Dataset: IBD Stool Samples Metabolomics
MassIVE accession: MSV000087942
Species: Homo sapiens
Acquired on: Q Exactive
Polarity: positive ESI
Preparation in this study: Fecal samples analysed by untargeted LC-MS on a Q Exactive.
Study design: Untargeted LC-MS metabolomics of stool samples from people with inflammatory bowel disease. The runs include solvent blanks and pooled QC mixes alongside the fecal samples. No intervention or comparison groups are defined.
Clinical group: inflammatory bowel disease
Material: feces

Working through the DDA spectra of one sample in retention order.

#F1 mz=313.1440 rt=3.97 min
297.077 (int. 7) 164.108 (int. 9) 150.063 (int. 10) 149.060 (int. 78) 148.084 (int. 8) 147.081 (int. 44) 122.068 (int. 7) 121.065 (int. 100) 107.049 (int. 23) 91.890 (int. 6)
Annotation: C19H21O4+; most likely C19H20O4 as [M+H]+. No structure assigned. Class: Diarylheptanoids.
Candidates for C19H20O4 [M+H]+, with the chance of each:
  O=C(CCc1cccc(O)c1)CC(=O)CCc1cccc(O)c1 (in silico), p=0.16
  none of these, p=0.84
Assigned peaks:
  149.060 C9H9O2+
  147.081 C10H11O+
  121.065 C8H9O+
  107.049 C7H7O+

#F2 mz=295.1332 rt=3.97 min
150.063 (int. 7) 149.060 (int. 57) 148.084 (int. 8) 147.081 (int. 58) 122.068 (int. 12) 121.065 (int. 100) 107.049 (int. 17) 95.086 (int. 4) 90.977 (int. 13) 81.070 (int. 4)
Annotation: The ion is C19H19O3+.
Assigned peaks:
  149.060 C9H9O2+
  147.081 C10H11O+
  121.065 C8H9O+
  107.049 C7H7O+
  95.086 C7H11+
  81.070 C6H9+

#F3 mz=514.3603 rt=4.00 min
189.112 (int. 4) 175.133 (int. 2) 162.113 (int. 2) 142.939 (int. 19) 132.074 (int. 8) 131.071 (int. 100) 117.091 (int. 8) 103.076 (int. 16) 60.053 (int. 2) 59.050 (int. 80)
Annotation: C24H52NO10+; most likely C24H48O10 as [M+NH4]+. No structure assigned.
Candidates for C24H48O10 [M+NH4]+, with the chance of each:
  CC(O)COC(C)COC(C)COC(C)COC(C)COC(C)COC(C)COC(C)C(=O)O (in silico), p=0.16
  CC(O)COC(C)COC(C)COC(C)C(=O)OC(C)COC(C)COC(C)COC(C)CO, p=0.08
  CC(O)COC(C)COC(C)COC(C)COC(C)COC(C)COC(C)COCCC(=O)O, p=0.04
  none of these, p=0.72
Assigned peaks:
  131.071 C6H11O3+
  117.091 C6H13O2+
  103.076 C5H11O2+
  59.050 C3H7O+

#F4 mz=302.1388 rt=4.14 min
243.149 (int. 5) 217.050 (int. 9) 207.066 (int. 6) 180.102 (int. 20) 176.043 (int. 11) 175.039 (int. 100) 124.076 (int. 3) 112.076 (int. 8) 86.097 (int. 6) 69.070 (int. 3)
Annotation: C17H20NO4+; most likely C17H19NO4 as [M+H]+. No structure assigned.
Candidates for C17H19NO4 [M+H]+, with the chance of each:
  CC(=O)C(=Cc1ccc2c(c1)OCO2)C(=O)N1CCCCC1 (in silico), p=0.15
  none of these, p=0.85
Assigned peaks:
  217.050 C12H9O4+ (loss of C5H11N)
  207.066 C11H11O4+ (loss of C6H9N)
  180.102 C10H14NO2+
  175.039 C10H7O3+
  112.076 C6H10NO+
  86.097 C5H12N+

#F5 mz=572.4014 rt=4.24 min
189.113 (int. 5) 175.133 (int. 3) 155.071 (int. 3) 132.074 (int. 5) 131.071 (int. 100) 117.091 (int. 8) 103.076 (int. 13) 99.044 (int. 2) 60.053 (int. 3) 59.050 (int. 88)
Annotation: C27H58NO11+; most likely C27H54O11 as [M+NH4]+. No structure assigned.
Candidates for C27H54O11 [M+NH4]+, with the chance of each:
  CC(O)COC(C)COC(C)COC(C)COC(C)COC(C)COC(C)COC(C)COC(C)C(=O)O (in silico), p=0.10
  CC(O)COC(C)COC(C)COC(C)C(=O)OC(C)COC(C)COC(C)COC(C)COC(C)CO, p=0.08
  CC(O)COC(C)COC(C)COC(C)COC(C)COC(C)COC(C)COC(C)COCCC(=O)O, p=0.07
  none of these, p=0.75
Assigned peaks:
  189.113 C9H17O4+
  131.071 C6H11O3+
  117.091 C6H13O2+
  103.076 C5H11O2+
  59.050 C3H7O+

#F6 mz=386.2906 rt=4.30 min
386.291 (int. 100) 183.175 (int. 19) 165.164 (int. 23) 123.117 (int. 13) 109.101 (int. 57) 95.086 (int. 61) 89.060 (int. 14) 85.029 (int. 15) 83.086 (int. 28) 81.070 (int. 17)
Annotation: The ion is C21H40NO5+.
Assigned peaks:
  386.291 C21H40NO5+ precursor
  183.175 C12H23O+
  165.164 C12H21+
  123.117 C9H15+
  109.101 C8H13+
  95.086 C7H11+
  85.029 C4H5O2+
  83.086 C6H11+
  81.070 C6H9+

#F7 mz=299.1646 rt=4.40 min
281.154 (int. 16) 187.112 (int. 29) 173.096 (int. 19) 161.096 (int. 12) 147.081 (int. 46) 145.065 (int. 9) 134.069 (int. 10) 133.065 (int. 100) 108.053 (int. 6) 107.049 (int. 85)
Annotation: Level 3: related to the [M+H-H2O]+ ion of Enterodiol, OCC(Cc1cccc(O)c1)C(CO)Cc1cccc(O)c1, with +CH2 (+14.0157 Da). Ion formula C19H23O3+. Reads as one more CH2 (methylated form or homolog). The scaffold is a hypothesis.
Assigned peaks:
  281.154 C19H21O2+ (loss of H2O)
  187.112 C13H15O+
  173.096 C12H13O+
  161.096 C11H13O+
  147.081 C10H11O+
  145.065 C10H9O+
  133.065 C9H9O+
  107.049 C7H7O+

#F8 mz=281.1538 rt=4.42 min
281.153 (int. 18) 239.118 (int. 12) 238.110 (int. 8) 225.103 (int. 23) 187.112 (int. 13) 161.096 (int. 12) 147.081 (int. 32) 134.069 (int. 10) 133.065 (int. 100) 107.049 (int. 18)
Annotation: The ion is C19H21O2+.
Assigned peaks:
  281.153 C19H21O2+ precursor
  187.112 C13H15O+ (loss of C6H6O)
  161.096 C11H13O+
  147.081 C10H11O+
  133.065 C9H9O+
  107.049 C7H7O+

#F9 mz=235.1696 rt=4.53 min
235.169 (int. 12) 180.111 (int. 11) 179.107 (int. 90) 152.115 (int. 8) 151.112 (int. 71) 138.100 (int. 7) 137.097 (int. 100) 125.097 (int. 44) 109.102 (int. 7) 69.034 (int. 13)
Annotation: The ion is C15H23O2+. Possibly formed in the source.
Assigned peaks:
  235.169 C15H23O2+ precursor
  179.107 C11H15O2+ (loss of C4H8)
  151.112 C10H15O+ (loss of C5H8O)
  137.097 C9H13O+ (loss of C6H10O)
  125.097 C8H13O+
  109.102 C8H13+
  69.034 C4H5O+

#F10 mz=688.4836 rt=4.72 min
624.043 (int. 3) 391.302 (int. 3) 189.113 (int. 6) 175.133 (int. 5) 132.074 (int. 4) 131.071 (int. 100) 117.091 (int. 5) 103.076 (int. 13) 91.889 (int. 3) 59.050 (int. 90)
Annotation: C33H70NO13+; most likely C33H66O13 as [M+NH4]+. No structure assigned. Class: Organooxygen compounds.
Candidates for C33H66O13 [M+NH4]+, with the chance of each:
  CC(O)COC(C)COC(C)COC(C)COC(C)COC(C)COC(C)COC(C)COC(C)COC(C)COC(C)C(=O)O (in silico), p=0.10
  CC(O)COC(C)COC(C)COC(C)COC(C)COC(C)COC(C)COC(C)COC(C)COC(C)COCCC(=O)O, p=0.08
  none of these, p=0.82
Assigned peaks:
  189.113 C9H17O4+
  175.133 C9H19O3+
  131.071 C6H11O3+
  117.091 C6H13O2+
  103.076 C5H11O2+
  59.050 C3H7O+

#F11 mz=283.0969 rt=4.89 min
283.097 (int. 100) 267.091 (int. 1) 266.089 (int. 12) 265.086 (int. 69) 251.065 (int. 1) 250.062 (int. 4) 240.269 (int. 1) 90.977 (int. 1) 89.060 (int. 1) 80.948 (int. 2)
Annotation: C17H15O4+; most likely C17H14O4 as [M+H]+. No structure assigned.
Assigned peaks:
  283.097 C17H15O4+ precursor
  265.086 C17H13O3+ (loss of H2O)

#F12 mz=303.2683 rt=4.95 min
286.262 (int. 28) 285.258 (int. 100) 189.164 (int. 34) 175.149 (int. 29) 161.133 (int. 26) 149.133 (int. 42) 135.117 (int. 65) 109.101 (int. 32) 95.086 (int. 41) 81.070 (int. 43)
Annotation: The ion is C21H35O+.
Candidates, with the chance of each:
  pregnanediol, CC(O)C1CCC2C3CCC4CC(O)CCC4(C)C3CCC12C as [M+H-H2O]+, p=0.11
  5alpha-Pregnan-20-one, CC(=O)C1CCC2C3CCC4CCCCC4(C)C3CCC12C as [M+H]+, p=0.08
  CC12CCCCC1=CCC1C2CCC2(C)C(CCO)CCC12 as [M+H]+, p=0.06
  3beta-Hydroxypregn-5-ene, CCC1CCC2C3CC=C4CC(O)CCC4(C)C3CCC12C as [M+H]+, p=0.04
  none of these, p=0.71
Assigned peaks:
  285.258 C21H33+ (loss of H2O)
  189.164 C14H21+
  175.149 C13H19+
  161.133 C12H17+
  149.133 C11H17+
  135.117 C10H15+
  109.101 C8H13+
  95.086 C7H11+
  81.070 C6H9+

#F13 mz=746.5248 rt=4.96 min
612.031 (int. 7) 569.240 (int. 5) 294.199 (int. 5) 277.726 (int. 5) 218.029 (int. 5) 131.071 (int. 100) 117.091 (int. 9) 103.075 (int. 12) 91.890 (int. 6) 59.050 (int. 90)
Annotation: C36H76NO14+; most likely C36H72O14 as [M+NH4]+. No structure assigned. Class: Organooxygen compounds.
Candidates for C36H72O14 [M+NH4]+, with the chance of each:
  CC(O)COC(C)COC(C)COC(C)COC(C)COC(C)COC(C)COC(C)COC(C)COC(C)COC(C)COCCC(=O)O, p=0.15
  none of these, p=0.85
Assigned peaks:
  218.029 C7H8NO7+
  131.071 C6H11O3+
  117.091 C6H13O2+
  103.075 C5H11O2+
  59.050 C3H7O+

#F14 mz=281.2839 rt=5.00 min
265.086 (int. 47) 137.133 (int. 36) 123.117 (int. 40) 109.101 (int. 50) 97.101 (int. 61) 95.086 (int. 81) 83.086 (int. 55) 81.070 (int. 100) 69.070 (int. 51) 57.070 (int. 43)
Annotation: The ion is C19H37O+.
Assigned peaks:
  137.133 C10H17+
  123.117 C9H15+
  109.101 C8H13+
  97.101 C7H13+
  95.086 C7H11+
  83.086 C6H11+
  81.070 C6H9+
  69.070 C5H9+
  57.070 C4H9+

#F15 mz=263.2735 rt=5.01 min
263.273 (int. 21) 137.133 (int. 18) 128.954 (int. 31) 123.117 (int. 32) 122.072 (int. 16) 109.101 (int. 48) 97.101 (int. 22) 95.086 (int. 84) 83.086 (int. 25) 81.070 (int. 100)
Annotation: The ion is C19H35+.
Assigned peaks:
  263.273 C19H35+ precursor
  137.133 C10H17+
  123.117 C9H15+
  109.101 C8H13+
  97.101 C7H13+
  95.086 C7H11+
  83.086 C6H11+
  81.070 C6H9+

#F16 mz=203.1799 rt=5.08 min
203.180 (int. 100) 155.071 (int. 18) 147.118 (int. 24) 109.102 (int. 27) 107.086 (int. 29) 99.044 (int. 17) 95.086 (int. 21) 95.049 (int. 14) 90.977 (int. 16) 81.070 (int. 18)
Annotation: The ion is C15H23+.
Assigned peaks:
  203.180 C15H23+ precursor
  147.118 C11H15+ (loss of C4H8)
  109.102 C8H13+ (loss of C7H10)
  107.086 C8H11+ (loss of C7H12)
  95.086 C7H11+
  81.070 C6H9+

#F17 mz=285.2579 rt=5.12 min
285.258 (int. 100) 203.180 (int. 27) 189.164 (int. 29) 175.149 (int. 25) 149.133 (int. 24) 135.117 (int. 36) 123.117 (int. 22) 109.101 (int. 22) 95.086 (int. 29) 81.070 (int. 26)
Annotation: The ion is C21H33+.
Assigned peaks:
  285.258 C21H33+ precursor
  203.180 C15H23+ (loss of C6H10)
  189.164 C14H21+ (loss of C7H12)
  175.149 C13H19+
  149.133 C11H17+
  135.117 C10H15+
  123.117 C9H15+
  109.101 C8H13+
  95.086 C7H11+
  81.070 C6H9+

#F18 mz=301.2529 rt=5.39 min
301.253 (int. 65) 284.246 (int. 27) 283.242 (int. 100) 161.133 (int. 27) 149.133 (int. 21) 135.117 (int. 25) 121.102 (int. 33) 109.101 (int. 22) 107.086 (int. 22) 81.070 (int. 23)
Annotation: The ion is C21H33O+. Class: Steroids and steroid derivatives.
Assigned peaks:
  301.253 C21H33O+ precursor
  283.242 C21H31+ (loss of H2O)
  161.133 C12H17+
  149.133 C11H17+
  135.117 C10H15+
  121.102 C9H13+
  109.101 C8H13+
  107.086 C8H11+
  81.070 C6H9+

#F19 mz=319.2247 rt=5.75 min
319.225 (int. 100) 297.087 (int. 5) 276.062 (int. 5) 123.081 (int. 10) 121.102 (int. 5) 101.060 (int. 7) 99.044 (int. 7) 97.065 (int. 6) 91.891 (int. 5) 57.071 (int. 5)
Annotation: The ion is C18H32NaO3+. Another ion of the same compound would help confirm this.
Assigned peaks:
  319.225 C18H32NaO3+ precursor
  123.081 C8H11O+
  121.102 C9H13+
  101.060 C5H9O2+
  99.044 C5H7O2+
  97.065 C6H9O+
  57.071 C4H9+

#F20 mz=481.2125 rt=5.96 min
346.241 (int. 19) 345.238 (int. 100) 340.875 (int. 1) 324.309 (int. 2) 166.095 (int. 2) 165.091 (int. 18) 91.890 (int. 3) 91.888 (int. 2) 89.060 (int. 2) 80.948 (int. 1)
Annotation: No annotation.

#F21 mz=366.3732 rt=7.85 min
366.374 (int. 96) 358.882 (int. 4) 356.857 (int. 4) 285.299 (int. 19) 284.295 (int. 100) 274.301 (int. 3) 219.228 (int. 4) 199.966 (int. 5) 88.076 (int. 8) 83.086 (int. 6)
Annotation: C24H48NO+; most likely C24H47NO as [M+H]+. No structure assigned.
Candidates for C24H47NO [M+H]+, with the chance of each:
  N-cyclohexyloctadecanamide, CCCCCCCCCCCCCCCCCC(=O)NC1CCCCC1, p=0.47
  none of these, p=0.53
Assigned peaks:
  366.374 C24H48NO+ precursor
  284.295 C18H38NO+ (loss of C6H10)
  88.076 C4H10NO+
  83.086 C6H11+
